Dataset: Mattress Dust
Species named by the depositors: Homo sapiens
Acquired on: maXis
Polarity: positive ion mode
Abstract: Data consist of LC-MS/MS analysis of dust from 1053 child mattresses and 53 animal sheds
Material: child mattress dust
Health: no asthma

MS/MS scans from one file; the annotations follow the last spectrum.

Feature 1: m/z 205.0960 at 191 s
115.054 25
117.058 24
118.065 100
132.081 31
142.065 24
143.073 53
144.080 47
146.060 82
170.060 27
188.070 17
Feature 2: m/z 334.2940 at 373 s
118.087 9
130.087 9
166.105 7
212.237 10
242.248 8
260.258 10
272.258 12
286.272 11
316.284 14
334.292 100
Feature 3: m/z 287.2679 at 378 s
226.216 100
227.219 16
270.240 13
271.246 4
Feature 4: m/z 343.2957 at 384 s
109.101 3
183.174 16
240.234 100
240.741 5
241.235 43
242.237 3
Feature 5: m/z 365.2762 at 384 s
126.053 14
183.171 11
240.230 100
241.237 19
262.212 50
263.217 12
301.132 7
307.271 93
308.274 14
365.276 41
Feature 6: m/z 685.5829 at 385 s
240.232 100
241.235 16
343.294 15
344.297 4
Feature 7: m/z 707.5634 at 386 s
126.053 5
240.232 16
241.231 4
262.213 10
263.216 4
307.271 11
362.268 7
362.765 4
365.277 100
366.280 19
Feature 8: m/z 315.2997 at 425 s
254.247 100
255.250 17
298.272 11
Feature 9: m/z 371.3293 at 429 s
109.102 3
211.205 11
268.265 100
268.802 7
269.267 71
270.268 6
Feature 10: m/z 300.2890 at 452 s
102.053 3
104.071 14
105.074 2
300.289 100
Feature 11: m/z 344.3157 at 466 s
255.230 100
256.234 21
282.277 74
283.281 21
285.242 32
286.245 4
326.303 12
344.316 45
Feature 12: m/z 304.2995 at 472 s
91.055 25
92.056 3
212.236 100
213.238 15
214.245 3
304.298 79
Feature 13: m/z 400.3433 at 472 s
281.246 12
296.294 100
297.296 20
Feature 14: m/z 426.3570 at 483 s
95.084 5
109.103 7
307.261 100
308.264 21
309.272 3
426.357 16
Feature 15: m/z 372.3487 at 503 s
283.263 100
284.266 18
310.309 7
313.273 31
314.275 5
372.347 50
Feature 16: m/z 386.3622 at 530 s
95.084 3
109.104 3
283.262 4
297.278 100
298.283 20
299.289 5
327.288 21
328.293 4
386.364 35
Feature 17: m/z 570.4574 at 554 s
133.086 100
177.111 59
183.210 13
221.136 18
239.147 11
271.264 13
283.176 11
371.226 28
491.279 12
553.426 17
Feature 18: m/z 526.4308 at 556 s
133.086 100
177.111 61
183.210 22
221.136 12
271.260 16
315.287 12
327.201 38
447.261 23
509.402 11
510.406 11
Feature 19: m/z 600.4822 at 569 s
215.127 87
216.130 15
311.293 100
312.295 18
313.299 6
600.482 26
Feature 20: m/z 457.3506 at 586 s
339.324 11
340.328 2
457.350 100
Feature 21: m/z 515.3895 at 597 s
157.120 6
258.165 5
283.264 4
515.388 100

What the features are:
1 (205.0960): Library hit: Tryptophan; C11H12N2O2; [M+H]+; C(N)(Cc1c[nH]c2ccccc12)C(=O)O.
Annotated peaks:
- 115.054 C9H7+ (C2H6N2O2 lost)
- 118.065 C8H8N+ (C3H5NO2 lost)
- 132.081 C9H10N+ (C2H3NO2 lost)
- 142.065 C10H8N+ (CH5NO2 lost)
- 144.080 C10H10N+ (CH3NO2 lost)
- 146.060 C9H8NO+ (C2H5NO lost)
- 170.060 C11H8NO+ (H2O + NH3 lost)
- 188.070 C11H10NO2+ (NH3 lost)
2 (334.2940): Best ion formula, uncertain: C18H40NO4+.
Annotated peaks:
- 118.087 C5H12NO2+
- 130.087 C6H12NO2+
- 166.105 C6H16NO4+
- 212.237 C14H30N+
- 242.248 C15H32NO+ (C3H8O3 lost)
- 260.258 C15H34NO2+ (C3H6O2 lost)
- 272.258 C16H34NO2+ (C2H6O2 lost)
- 286.272 C17H36NO2+ (CH4O2 lost)
- 316.284 C18H38NO3+ (H2O lost)
- 334.292 C18H40NO4+ (precursor)
Chance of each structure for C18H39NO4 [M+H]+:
- 3-[2,3-dihydroxypropyl(dodecyl)amino]propane-1,2-diol, CCCCCCCCCCCCN(CC(O)CO)CC(O)CO 13%
- none of these 87%
3 (287.2679): C16H35N2O2+; most likely C16H34N2O2 as [M+H]+. No structure assigned.
Annotated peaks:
- 226.216 C14H28NO+ (C2H7NO lost)
- 270.240 C16H32NO2+ (NH3 lost)
Chance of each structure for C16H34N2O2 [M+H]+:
- N-[2-(2-hydroxyethylamino)ethyl]dodecanamide, CCCCCCCCCCCC(=O)NCCNCCO 47%
- N-(2-aminoethyl)-N-(2-hydroxyethyl)dodecanamide, CCCCCCCCCCCC(=O)N(CCN)CCO 5%
- none of these 48%
4 (343.2957): Ion formula C19H39N2O3+; adduct and structure open. Likely class: Carboxylic acids and derivatives.
Annotated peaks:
- 183.174 C12H23O+
- 240.234 C15H30NO+
5 (365.2762): Lauramidopropyl betaine, CCCCCCCCCCCC(=O)NCCC[N+](C)(C)CC(=O)[O-] or a close isomer (C19H38N2O3, [M+Na]+). Likely class: Carboxylic acids and derivatives. Confidence 0.97.
Annotated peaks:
- 126.053 C4H9NNaO2+
- 240.230 C15H30NO+
- 262.212 C15H29NNaO+
- 365.276 C19H38N2NaO3+ (precursor)
Chance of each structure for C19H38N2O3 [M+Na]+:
- Lauramidopropyl betaine, CCCCCCCCCCCC(=O)NCCC[N+](C)(C)CC(=O)[O-] 97%
- none of these 3%
6 (685.5829): Ion formula C38H77N4O6+; adduct and structure open. Confidence 0.97.
Annotated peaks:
- 240.232 C15H30NO+
- 343.294 C19H39N2O3+
Chance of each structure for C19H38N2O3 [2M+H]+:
- Lauramidopropyl betaine, CCCCCCCCCCCC(=O)NCCC[N+](C)(C)CC(=O)[O-] 30%
- none of these 70%
7 (707.5634): Ion formula C38H76N4NaO6+; adduct and structure open. Confidence 0.98.
Annotated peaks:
- 240.232 C15H30NO+
8 (315.2997): C18H39N2O2+; most likely C18H38N2O2 as [M+H]+. No structure assigned. Confidence 0.99.
Annotated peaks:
- 254.247 C16H32NO+ (C2H7NO lost)
- 298.272 C18H36NO2+ (NH3 lost)
Chance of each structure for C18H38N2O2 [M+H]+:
- N-[2-(2-hydroxyethylamino)ethyl]tetradecanamide, CCCCCCCCCCCCCC(=O)NCCNCCO 30%
- N-(2-aminoethyl)-N-(2-hydroxyethyl)tetradecanamide, CCCCCCCCCCCCCC(=O)N(CCN)CCO 7%
- none of these 63%
9 (371.3293): Ion formula C21H43N2O3+; adduct and structure open.
Annotated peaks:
- 211.205 C14H27O+
- 268.265 C17H34NO+
10 (300.2890): Ion formula C18H38NO2+; adduct and structure open. Likely class: Carboxylic acids and derivatives. Confidence 1.00.
Annotated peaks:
- 102.053 C4H8NO2+
- 104.071 C4H10NO2+
- 300.289 C18H38NO2+ (precursor)
Chance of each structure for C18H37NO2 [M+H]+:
- 2-[dimethyl(tetradecyl)azaniumyl]acetate, CCCCCCCCCCCCCC[N+](C)(C)CC(=O)[O-] 30%
- none of these 70%
11 (344.3157): Best ion formula, uncertain: C20H42NO3+.
Annotated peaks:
- 255.230 C16H31O2+ (C4H11NO lost)
- 282.277 C18H36NO+ (C2H6O2 lost)
- 285.242 C17H33O3+ (C3H9N lost)
- 326.303 C20H40NO2+ (H2O lost)
- 344.316 C20H42NO3+ (precursor)
12 (304.2995): Benzododecinium, CCCCCCCCCCCC[N+](C)(C)Cc1ccccc1 or a close isomer (C21H38N, [M]+). Likely class: Benzene and substituted derivatives. Confidence 0.97.
Annotated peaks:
- 91.055 C7H7+
- 212.236 C14H30N+ (C7H8 lost)
- 304.298 C21H38N+ (precursor)
Chance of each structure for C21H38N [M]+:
- Benzododecinium, CCCCCCCCCCCC[N+](C)(C)Cc1ccccc1 97%
- none of these 3%
13 (400.3433): Ion formula C23H46NO4+; adduct and structure open. Confidence 0.98.
Annotated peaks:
- 281.246 C18H33O2+
- 296.294 C19H38NO+
14 (426.3570): No annotation.
15 (372.3487): Ion formula C22H46NO3+; adduct and structure open. Confidence 0.98.
Annotated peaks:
- 283.263 C18H35O2+ (C4H11NO lost)
- 310.309 C20H40NO+ (C2H6O2 lost)
- 313.273 C19H37O3+ (C3H9N lost)
- 372.347 C22H46NO3+ (precursor)
16 (386.3622): Ion formula C23H48NO3+; adduct and structure open. Likely class: Fatty Acyls.
Annotated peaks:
- 283.262 C18H35O2+
- 297.278 C19H37O2+ (C4H11NO lost)
- 327.288 C20H39O3+ (C3H9N lost)
- 386.364 C23H48NO3+ (precursor)
17 (570.4574): C29H64NO9+; most likely C29H60O9 as [M+NH4]+. No structure assigned. Likely class: Organooxygen compounds.
Annotated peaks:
- 133.086 C6H13O3+
- 177.111 C8H17O4+
- 183.210 C13H27+
- 221.136 C10H21O5+
- 239.147 C10H23O6+
- 271.264 C17H35O2+
- 283.176 C12H27O7+
- 371.226 C16H35O9+
- 553.426 C29H61O9+ (NH3 lost)
Chance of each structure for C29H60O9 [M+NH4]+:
- CCCCCCCCCCCCCOCCOCCOCCOCCOCCOCCOCCOCCO 28%
- CC(C)CCCCCCCCCCOCCOCCOCCOCCOCCOCCOCCOCCO 10%
- none of these 62%
18 (526.4308): C27H60NO8+; most likely C27H56O8 as [M+NH4]+. No structure assigned. Likely class: Organooxygen compounds.
Annotated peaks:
- 183.210 C13H27+
- 271.260 C17H35O2+
- 327.201 C14H31O8+
- 509.402 C27H57O8+ (NH3 lost)
Chance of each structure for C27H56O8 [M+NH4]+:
- CCCCCCCCCCCCCOCCOCCOCCOCCOCCOCCOCCO 23%
- CC(C)CCCCCCCCCCOCCOCCOCCOCCOCCOCCOCCO 15%
- none of these 62%
19 (600.4822): Unknown.
20 (457.3506): C24H50NaO6+; most likely C24H50O6 as [M+Na]+. No structure assigned. Likely class: Organooxygen compounds. This ion alone may not settle the call. Confidence 0.91.
Annotated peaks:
- 339.324 C22H43O2+
- 457.350 C24H50NaO6+ (precursor)
21 (515.3895): C27H56NaO7+; most likely C27H56O7 as [M+Na]+. No structure assigned. This ion alone may not settle the call. Confidence 0.93.
Annotated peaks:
- 157.120 C9H17O2+
- 283.264 C18H35O2+
- 515.388 C27H56NaO7+ (precursor)
